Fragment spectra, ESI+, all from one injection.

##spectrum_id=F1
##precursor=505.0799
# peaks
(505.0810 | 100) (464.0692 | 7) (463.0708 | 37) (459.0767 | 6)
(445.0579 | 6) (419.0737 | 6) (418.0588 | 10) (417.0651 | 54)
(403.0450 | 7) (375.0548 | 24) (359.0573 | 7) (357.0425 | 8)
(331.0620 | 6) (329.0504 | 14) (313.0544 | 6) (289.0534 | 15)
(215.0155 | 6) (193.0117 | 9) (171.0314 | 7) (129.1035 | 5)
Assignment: No annotation. RT = 1.1 min

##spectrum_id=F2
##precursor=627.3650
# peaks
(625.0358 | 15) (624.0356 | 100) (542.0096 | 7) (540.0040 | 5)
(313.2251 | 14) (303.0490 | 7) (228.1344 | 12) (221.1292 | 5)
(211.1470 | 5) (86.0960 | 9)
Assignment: Unknown. RT = 3.9 min

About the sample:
Source given for the study: food metagenome
Instrument: maXis
Extract: ethanol
Material: food and beverage
Method: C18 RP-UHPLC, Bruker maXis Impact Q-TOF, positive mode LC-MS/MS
Study: Global Foodomics dataset 3500
